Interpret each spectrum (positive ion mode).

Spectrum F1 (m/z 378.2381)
109.0648 10 C7H9O+
120.0822 76
121.0836 8
147.1170 8 C11H15+
159.1159 14 C12H15+
163.1160 10
166.0881 12
185.1653 100 C10H21N2O+ (loss of C10H11NO3)
190.1637 9
221.1299 9
265.1452 9
305.1708 9
323.1850 9
333.1811 8 C18H25N2O4+ (loss of C2H7N)
Annotation: C20H32N3O4+; most likely C20H31N3O4 as [M+H]+. No structure assigned. Confidence 0.91. Retention 3.2 min.
Ranked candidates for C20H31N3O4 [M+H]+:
  Val-Ile-Phe, CCC(C)C(NC(=O)C(N)C(C)C)C(=O)NC(Cc1ccccc1)C(=O)O (21%)
  Val-Leu-Phe, CC(C)CC(NC(=O)C(N)C(C)C)C(=O)NC(Cc1ccccc1)C(=O)O (15%)
  Leu-Val-Phe, CC(C)CC(N)C(=O)NC(C(=O)NC(Cc1ccccc1)C(=O)O)C(C)C (6%)
  Ile-Val-Phe, CCC(C)C(N)C(=O)NC(C(=O)NC(Cc1ccccc1)C(=O)O)C(C)C (4%)
  other (54%)

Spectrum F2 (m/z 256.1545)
95.0845 6 C7H11+ (loss of C6H11NO4)
109.0647 47 C7H9O+ (loss of C6H13NO3)
109.1016 32 C8H13+ (loss of C5H9NO4)
119.0854 8 C9H11+ (loss of C4H11NO4)
126.1285 6 C8H16N+ (loss of C5H6O4)
136.1113 20 C9H14N+ (loss of C4H8O4)
137.0960 47 C9H13O+ (loss of C4H9NO3)
138.0989 8
154.1225 100 C9H16NO+ (loss of C4H6O3)
155.1236 9
181.0772 10
182.0826 26
208.1019 8
237.1355 37 C13H19NO3+•
Annotation: C13H22NO4+; most likely C13H21NO4 as [M+H]+. No structure assigned. Confidence 0.72. Retention 3.4 min.

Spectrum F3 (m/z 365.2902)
100.0752 5 C5H10NO+
156.1373 100 C9H18NO+
157.1403 11
180.1010 5 C10H14NO2+ (loss of C10H23N3)
183.1486 81 C10H19N2O+ (loss of C10H18N2O)
184.1523 6
Annotation: Ion formula C20H37N4O2+; adduct and structure open. Confidence 0.97. Retention 3.5 min.

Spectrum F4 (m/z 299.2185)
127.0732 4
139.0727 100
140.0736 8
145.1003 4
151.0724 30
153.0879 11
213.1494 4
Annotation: C13H27N6O2+; most likely C13H26N6O2 as [M+H]+. No structure assigned. Confidence 0.93. Retention 4.2 min.
Ranked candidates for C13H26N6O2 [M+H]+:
  2-N,4-N-bis(butoxymethyl)-1,3,5-triazine-2,4,6-triamine, CCCCOCNc1nc(N)nc(NCOCCCC)n1 (42%)
  2-N,2-N-bis(butoxymethyl)-1,3,5-triazine-2,4,6-triamine, CCCCOCN(COCCCC)c1nc(N)nc(N)n1 (22%)
  other (36%)

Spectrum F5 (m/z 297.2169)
178.1219 22 C11H16NO+ (loss of C5H13NO2)
195.1490 100 C11H19N2O+ (loss of C5H10O2)
196.1540 11
Annotation: C16H29N2O3+; most likely C16H28N2O3 as [M+H]+. No structure assigned. Confidence 0.79. Retention 4.4 min.

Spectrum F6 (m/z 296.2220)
107.0490 100 C7H7O+ (loss of C10H23NO2)
131.0824 4
149.0586 9 C9H9O2+ (loss of C8H21NO)
150.0607 5
167.0671 7
213.0529 5
219.1623 5
220.1793 5
253.2040 5
281.1375 6
283.0308 13
294.1413 6
Annotation: Ion formula C17H30NO3+; adduct and structure open. Confidence 0.91. Retention 5.7 min.

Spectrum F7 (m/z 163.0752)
103.0550 8 C8H7+ (loss of C2H4O2)
105.0334 100 C7H5O+ (loss of C3H6O)
105.0705 21 C8H9+ (loss of C2H2O2)
106.0371 19
117.0678 6
121.0641 26 C8H9O+ (loss of C2H2O)
128.0622 7
131.0487 29 C9H7O+ (loss of CH4O)
132.0560 7
133.1014 8
145.0647 30 C10H9O+ (loss of H2O)
146.0729 64 C10H10O+•
147.0764 14
161.0950 16
Annotation: Ion formula C10H11O2+; adduct and structure open. Confidence 1.00. Retention 6.2 min.

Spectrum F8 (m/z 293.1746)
107.0861 40 C8H11+ (loss of C9H14O4)
111.0424 30
137.0960 28 C9H13O+ (loss of C8H12O3)
151.1118 100 C10H15O+ (loss of C7H10O3)
153.0527 43
153.1254 36
163.1121 38 C11H15O+ (loss of C6H10O3)
179.1439 41
181.0505 54
191.1040 35
195.0997 33
209.1169 88 C12H17O3+ (loss of C5H8O)
237.1118 65 C13H17O4+ (loss of C4H8)
293.1734 84 C17H25O4+ (precursor)
Annotation: Ion formula C17H25O4+; adduct and structure open. Confidence 0.98. Retention 6.2 min.

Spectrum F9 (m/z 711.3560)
155.0716 13
171.1168 14
173.0946 10
173.1325 10
189.0889 12
217.1210 100
218.1277 17 C12H16N3O+
235.1335 18 C14H19O3+
277.1418 19
295.1540 22 C17H19N4O+
355.1783 10
539.2059 13
651.3329 13
711.3585 36 C39H45F2N8O3+ (precursor)
Annotation: C39H45F2N8O3+ fits the precursor and fragments; [M+H]+ of C39H44F2N8O3. Structure not assigned. Retention 6.7 min.

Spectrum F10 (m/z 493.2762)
133.1048 12
175.1116 18 C12H15O+
190.1240 15
193.1223 18 C12H17O2+
196.0568 11
203.1068 32 C13H15O2+
239.1280 19 C13H19O4+
261.1125 22 C15H17O4+
321.1264 28
373.2341 41 C21H34NaO4+ (loss of C4H8O4)
381.1588 14
433.2572 75
434.2562 24
493.2783 100 C25H42NaO8+ (precursor)
Annotation: Ion formula C25H42NaO8+; adduct and structure open. Confidence 0.90. Retention 6.7 min.

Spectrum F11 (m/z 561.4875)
95.0860 43 C7H11+
109.1008 64 C8H13+
123.1160 41 C9H15+
133.1020 49 C10H13+
147.1157 73
161.1325 59 C12H17+
163.1480 32 C12H19+
165.1262 30
175.1465 43
193.1575 39
245.2255 100 C18H29+
263.2351 69
307.2627 32 C20H35O2+
561.4861 50 C36H65O4+ (precursor)
Annotation: Ion formula C36H65O4+; adduct and structure open. Likely class: Fatty Acyls. Confidence 1.00. Retention 7.4 min.

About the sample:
Source: Atta texana
Instrument: maXis
Sample metadata: method: C18 reversed phase LC, maXis Q-TOF, ESI positive; extract: dichloromethane-methanol (2:1); setting: fungus garden layer B; material: fungus garden
Title: 3D Atta texana fungus garden deconstruction - raw data
